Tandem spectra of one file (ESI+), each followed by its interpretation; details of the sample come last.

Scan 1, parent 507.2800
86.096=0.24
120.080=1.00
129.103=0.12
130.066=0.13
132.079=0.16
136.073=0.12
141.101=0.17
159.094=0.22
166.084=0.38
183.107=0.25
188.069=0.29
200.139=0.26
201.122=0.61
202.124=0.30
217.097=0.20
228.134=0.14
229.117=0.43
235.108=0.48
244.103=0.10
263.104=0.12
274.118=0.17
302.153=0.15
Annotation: Ion C25H39N4O7+, likely [M+H]+ of C25H38N4O7; structure open. Class: Polypeptides. Retention time: 4.2 min.
Fragment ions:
  86.096: C5H12N+
  120.080: C8H10N+
  129.103: C6H13N2O+
  130.066: C9H8N+
  141.101: C7H13N2O+
  188.069: C9H8N4O+•
  200.139: C9H18N3O2+
  201.122: C9H17N2O3+
  217.097: C12H13N2O2+
  228.134: C10H18N3O3+
  229.117: C10H17N2O4+
  235.108: C12H15N2O3+
  263.104: C16H13N3O+•
  274.118: C14H16N3O3+
Possible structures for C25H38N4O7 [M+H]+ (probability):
  0.07 CC(C)CC(N)C(=O)NC(CC(=O)O)C(=O)NC(Cc1ccccc1)C(=O)NC(CC(C)C)C(=O)O (in silico)
  0.04 CCC(C)C(NC(=O)C(Cc1ccccc1)NC(=O)C(CC(=O)O)NC(=O)C(N)CC(C)C)C(=O)O (in silico)
  0.89 other

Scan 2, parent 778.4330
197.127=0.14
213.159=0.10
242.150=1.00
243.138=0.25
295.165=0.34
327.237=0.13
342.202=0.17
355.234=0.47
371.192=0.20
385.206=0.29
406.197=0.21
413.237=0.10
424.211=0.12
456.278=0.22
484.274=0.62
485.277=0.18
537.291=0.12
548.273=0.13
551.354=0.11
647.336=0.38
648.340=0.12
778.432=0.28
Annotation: Ion C37H60N7O11+, likely [M+H]+ of C37H59N7O11; structure open. Retention time: 4.2 min.
Fragment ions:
  197.127: C8H15N5O+•
  213.159: C11H21N2O2+
  242.150: C11H20N3O3+
  243.138: C16H19O2+
  327.237: C14H29N7O2+•
  342.202: C16H28N3O5+
  355.234: C17H31N4O4+
  385.206: C16H33O10+
  413.237: C18H37O10+
  537.291: C26H41N4O8+
  548.273: C28H40N2O9+•
  778.432: C37H60N7O11+ (precursor)

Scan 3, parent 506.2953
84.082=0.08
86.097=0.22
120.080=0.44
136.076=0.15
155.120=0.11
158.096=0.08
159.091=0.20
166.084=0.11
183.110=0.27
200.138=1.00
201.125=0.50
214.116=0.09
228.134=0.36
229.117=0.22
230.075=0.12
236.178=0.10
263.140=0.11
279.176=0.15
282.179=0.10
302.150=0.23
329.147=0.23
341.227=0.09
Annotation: Ion C25H40N5O6+, likely [M+H]+ of C25H39N5O6; structure open. Retention time: 4.3 min.
Fragment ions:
  86.097: C5H12N+
  120.080: C8H10N+
  136.076: C8H10NO+
  158.096: C11H12N+
  159.091: C10H11N2+
  183.110: C7H13N5O+•
  200.138: C9H18N3O2+
  228.134: C10H18N3O3+
  229.117: C10H17N2O4+
  236.178: C15H24O2+•
  263.140: C17H17N3+•
  302.150: C16H20N3O3+
  329.147: C16H19N5O3+•

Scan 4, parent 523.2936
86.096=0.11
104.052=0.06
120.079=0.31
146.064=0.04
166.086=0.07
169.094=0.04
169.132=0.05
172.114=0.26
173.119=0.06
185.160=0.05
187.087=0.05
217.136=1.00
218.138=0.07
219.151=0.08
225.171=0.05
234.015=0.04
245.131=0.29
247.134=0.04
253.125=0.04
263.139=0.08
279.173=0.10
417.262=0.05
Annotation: Ion C26H43N4O5S+, likely [M+H]+ of C26H42N4O5S; structure open. Retention time: 4.6 min.
Fragment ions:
  86.096: C5H12N+
  104.052: C4H10NS+
  166.086: C9H12NO2+
  187.087: C11H11N2O+
  217.136: C10H21N2OS+
  225.171: C11H21N4O+
  245.131: C11H21N2O2S+
  253.125: C14H21O2S+
  263.139: C14H19N2O3+

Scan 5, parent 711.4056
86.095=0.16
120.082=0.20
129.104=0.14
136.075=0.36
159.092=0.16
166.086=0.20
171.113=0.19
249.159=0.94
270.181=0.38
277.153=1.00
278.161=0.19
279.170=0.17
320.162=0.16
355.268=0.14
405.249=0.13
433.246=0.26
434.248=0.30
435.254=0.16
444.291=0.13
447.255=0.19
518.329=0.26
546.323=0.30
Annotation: Ion C37H55N6O8+, likely [M+H]+ of C37H54N6O8; structure open. Class: Carboxylic acids and derivatives. Retention time: 4.6 min.
Fragment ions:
  136.075: C8H10NO+
  159.092: C10H11N2+
  166.086: C9H12NO2+
  171.113: C8H15N2O2+
  249.159: C14H21N2O2+
  270.181: C13H24N3O3+
  278.161: C13H20N5O2+
  279.170: C15H23N2O3+
  435.254: C17H35N6O7+
  444.291: C30H38NO2+
  447.255: C18H35N6O7+
  546.323: C35H40N5O+

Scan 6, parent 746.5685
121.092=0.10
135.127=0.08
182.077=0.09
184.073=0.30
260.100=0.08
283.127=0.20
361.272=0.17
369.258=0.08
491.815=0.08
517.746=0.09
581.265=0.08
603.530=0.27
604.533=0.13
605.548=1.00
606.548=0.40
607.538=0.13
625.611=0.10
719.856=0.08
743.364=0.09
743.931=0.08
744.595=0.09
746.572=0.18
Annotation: The ion is C41H81NO8P+. Class: Glycerophospholipids. Retention time: 5.9 min.
Fragment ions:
  361.272: C23H37O3+
  369.258: C28H33+
  605.548: C39H73O4+
  625.611: C40H81O4+
  746.572: C41H81NO8P+ (precursor)

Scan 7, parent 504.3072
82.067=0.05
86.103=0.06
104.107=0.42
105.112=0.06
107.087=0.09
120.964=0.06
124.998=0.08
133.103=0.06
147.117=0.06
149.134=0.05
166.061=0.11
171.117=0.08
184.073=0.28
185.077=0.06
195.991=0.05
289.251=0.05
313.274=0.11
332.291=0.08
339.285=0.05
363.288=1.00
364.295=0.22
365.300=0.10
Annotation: The ion is C25H47NO7P+. Class: Glycerophospholipids. Retention time: 6.7 min.
Fragment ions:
  104.107: C5H14NO+
  147.117: C11H15+
  171.117: C13H15+
  289.251: C20H33O+
  313.274: C19H37O3+
  363.288: C23H39O3+

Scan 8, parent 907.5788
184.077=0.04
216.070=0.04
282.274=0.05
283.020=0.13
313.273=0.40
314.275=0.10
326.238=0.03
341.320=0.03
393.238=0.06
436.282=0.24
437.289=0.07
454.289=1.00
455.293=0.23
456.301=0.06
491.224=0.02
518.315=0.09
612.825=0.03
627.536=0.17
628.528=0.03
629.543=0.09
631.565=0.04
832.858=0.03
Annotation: The ion is C42H89N2O14P2+. Class: Glycerophospholipids. Retention time: 6.8 min.
Fragment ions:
  313.273: C19H37O3+
  436.282: C21H43NO6P+
  437.289: C25H41O6+

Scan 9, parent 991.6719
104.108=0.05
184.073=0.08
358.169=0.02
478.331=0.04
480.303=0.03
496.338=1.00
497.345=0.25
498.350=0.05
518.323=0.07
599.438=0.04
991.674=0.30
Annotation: The ion is C48H101N2O14P2+. Class: Glycerophospholipids. Retention time: 6.8 min.
Fragment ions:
  478.331: C31H44NO3+
  496.338: C24H51NO7P+
  518.323: C26H49NO7P+
  991.674: C48H101N2O14P2+ (precursor)

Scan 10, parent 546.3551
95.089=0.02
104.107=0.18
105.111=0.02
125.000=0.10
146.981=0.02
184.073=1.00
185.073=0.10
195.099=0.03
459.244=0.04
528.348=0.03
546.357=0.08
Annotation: Ion C28H53NO7P+, likely [M+H]+ of C28H52NO7P; structure open. Class: Glycerophospholipids. Retention time: 6.8 min.
Fragment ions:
  104.107: C5H14NO+
  125.000: C2H6O4P+
  546.357: C28H53NO7P+ (precursor)

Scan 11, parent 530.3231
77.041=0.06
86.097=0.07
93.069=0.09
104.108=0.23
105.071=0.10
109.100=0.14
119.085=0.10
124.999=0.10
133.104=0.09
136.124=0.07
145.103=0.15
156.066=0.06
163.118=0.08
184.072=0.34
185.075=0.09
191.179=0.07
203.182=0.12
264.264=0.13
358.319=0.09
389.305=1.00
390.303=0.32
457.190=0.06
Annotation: The ion is C27H49NO7P+. Class: Glycerophospholipids. Retention time: 6.9 min.
Fragment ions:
  86.097: C5H12N+
  104.108: C5H14NO+
  119.085: C9H11+
  124.999: C2H6O4P+
  191.179: C14H23+
  389.305: C25H41O3+

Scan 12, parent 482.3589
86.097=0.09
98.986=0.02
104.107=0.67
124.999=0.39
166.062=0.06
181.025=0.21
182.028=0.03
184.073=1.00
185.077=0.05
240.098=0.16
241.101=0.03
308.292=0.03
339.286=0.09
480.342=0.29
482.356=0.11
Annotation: [M+H]+ of C24H52NO6P. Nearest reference: LPC O-16:0; the fit is partial. Class: ether lysophosphatidylcholine. Retention time: 7.0 min.
Fragment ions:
  86.097: C5H12N+
  104.107: C5H14NO+
  124.999: C2H6O4P+
  166.062: C5H13NO3P+
  482.356: C24H53NO6P+ (precursor)

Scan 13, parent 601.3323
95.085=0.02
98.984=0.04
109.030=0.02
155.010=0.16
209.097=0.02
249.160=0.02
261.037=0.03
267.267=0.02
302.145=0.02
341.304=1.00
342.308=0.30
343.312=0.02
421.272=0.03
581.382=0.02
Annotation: Lipid LPI 18:0 (C27H53O12P, [M+H]+); chains and positions are not fixed. Retention time: 7.1 min.
Fragment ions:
  98.984: H4O4P+
  155.010: C3H8O5P+
  341.304: C21H41O3+

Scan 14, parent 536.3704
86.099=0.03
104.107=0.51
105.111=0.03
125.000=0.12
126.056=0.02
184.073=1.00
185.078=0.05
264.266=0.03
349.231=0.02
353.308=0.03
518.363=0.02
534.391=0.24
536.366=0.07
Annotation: lysophosphatidylcholine; LPC 19:1; C27H54NO7P; [M+H]+. Retention time: 7.3 min.
Fragment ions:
  104.107: C5H14NO+
  125.000: C2H6O4P+
  536.366: C27H55NO7P+ (precursor)

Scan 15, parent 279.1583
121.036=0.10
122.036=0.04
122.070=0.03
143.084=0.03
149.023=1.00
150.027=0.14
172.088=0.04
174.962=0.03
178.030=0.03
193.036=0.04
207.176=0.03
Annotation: Ion C16H23O4+, likely [M+H]+ of C16H22O4; structure open. Class: Benzene and substituted derivatives. Retention time: 7.4 min.
Fragment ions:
  149.023: C8H5O3+
Possible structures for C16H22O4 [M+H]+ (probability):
  0.20 Diisobutyl phthalate, CC(C)COC(=O)c1ccccc1C(=O)OCC(C)C
  0.05 Dibutyl phthalate, CCCCOC(=O)c1ccccc1C(=O)OCCCC
  0.75 other

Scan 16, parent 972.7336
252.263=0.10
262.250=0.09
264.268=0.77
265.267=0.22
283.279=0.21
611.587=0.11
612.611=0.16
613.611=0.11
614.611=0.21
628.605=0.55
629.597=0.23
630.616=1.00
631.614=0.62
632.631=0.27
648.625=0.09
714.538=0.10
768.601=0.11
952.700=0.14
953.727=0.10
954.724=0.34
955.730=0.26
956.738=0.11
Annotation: Ion C54H102NO13+, likely [M+H]+ of C54H101NO13; structure open. Class: Sphingolipids. Retention time: 7.8 min.
Fragment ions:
  264.268: C18H34N+
  613.611: C39H81O4+
  628.605: C42H78NO2+
  630.616: C42H80NO2+
  632.631: C42H82NO2+
  648.625: C42H82NO3+
  714.538: C36H76NO12+
  954.724: C54H100NO12+
  955.730: C54H101NO12+•

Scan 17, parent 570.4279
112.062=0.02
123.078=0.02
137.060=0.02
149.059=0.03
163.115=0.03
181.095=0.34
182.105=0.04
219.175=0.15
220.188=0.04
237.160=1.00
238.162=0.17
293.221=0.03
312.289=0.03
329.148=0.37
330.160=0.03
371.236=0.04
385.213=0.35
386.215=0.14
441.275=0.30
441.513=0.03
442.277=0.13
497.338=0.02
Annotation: Tentative composition C34H56N3O4+. This ion alone may not settle the call. Retention time: 7.9 min.
Fragment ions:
  237.160: C13H21N2O2+
  329.148: C18H21N2O4+
  385.213: C22H29N2O4+
  441.275: C26H37N2O4+

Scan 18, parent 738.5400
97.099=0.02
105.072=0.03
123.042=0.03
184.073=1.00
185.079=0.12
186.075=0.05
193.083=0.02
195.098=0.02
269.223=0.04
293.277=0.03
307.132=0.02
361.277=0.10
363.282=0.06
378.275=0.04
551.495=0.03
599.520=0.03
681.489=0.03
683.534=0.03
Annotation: ether phosphatidylcholine; PC O-34:5; C42H76NO7P; [M+H]+. Only the total of carbons and double bonds is known. Retention time: 8.0 min.
Fragment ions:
  361.277: C26H35N+•
  378.275: C19H41NO4P+

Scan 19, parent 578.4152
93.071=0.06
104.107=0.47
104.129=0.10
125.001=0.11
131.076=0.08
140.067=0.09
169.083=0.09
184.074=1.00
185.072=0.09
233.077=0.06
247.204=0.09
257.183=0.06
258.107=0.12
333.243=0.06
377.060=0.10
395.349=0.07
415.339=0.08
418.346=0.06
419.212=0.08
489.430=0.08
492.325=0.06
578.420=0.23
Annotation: Fragments are those of a lysophosphatidylcholine. Mass fits LPC 22:1, C30H60NO7P, as [M+H]+. The chain is known only by its carbons and double bonds. Retention time: 8.3 min.
Fragment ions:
  104.107: C5H14NO+
  125.001: C2H6O4P+
  233.077: C6H18O7P+
  578.420: C30H61NO7P+ (precursor)

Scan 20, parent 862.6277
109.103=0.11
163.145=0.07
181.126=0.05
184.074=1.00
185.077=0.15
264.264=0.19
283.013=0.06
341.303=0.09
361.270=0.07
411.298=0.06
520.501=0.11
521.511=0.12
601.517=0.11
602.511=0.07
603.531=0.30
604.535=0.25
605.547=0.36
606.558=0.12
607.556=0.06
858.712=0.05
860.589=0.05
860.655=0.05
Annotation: [M+H]+ of PC 42:6, C50H88NO8P (rule-based lipid annotation). Retention time: 8.6 min.
Fragment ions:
  601.517: C39H69O4+
  605.547: C39H73O4+
  606.558: C35H77NO4P+

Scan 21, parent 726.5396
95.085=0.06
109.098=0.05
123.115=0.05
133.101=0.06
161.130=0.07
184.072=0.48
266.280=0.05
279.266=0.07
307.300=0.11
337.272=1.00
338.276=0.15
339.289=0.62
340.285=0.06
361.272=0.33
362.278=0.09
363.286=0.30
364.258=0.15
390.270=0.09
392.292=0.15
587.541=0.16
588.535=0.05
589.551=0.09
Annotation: Ion C41H77NO7P+, likely [M+H]+ of C41H76NO7P; structure open. Class: Glycerophospholipids. Retention time: 8.8 min.
Fragment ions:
  95.085: C7H11+
  133.101: C10H13+
  307.300: C21H39O+
  337.272: C21H37O3+
  339.289: C21H39O3+
  340.285: C20H38NO3+
  392.292: C20H43NO4P+
  587.541: C39H71O3+
  588.535: C38H70NO3+

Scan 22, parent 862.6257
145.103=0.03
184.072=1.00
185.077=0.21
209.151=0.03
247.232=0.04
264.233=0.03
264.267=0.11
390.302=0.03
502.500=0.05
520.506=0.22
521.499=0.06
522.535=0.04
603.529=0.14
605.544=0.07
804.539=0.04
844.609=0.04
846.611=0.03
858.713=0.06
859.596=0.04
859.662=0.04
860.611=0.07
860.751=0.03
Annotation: phosphatidylcholine; PC 42:6; C50H88NO8P; [M+H]+. Only the total of carbons and double bonds is known. Retention time: 9.2 min.
Fragment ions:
  520.506: C34H66NO2+

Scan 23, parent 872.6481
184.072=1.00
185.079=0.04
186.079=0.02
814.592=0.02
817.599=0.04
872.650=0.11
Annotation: Lipid: PC O-44:8 (C52H90NO7P, [M+H]+). Retention time: 9.4 min.

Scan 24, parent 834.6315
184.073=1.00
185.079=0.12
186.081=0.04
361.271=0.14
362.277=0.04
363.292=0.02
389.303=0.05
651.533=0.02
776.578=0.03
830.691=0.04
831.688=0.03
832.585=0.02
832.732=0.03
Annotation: Level 4: C49H89NO7P+. Retention time: 9.5 min.
Fragment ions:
  389.303: C25H41O3+

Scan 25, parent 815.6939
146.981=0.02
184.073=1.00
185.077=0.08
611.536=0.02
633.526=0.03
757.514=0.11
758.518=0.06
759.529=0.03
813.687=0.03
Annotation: Ion C47H96N2O6P+, likely [M+H]+ of C47H95N2O6P; structure open. Retention time: 10.6 min.

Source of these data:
Species: Homo sapiens
Instrument: maXis
Preparation in this study: Sputum extracted with ethyl acetate then methanol, diluted in methanol with ampicillin internal standard; Bruker maXis Impact II LC-MS/MS, Kinetex C18 UPLC column, 14 min water-acetonitrile gradient.
Run details: method: Bruker maXis Impact II, C18 reversed-phase LC-MS/MS; clinical group: cystic fibrosis; material: sputum; extract: ethyl acetate and methanol
Study: Longitudinal CF Sputum Samples
MassIVE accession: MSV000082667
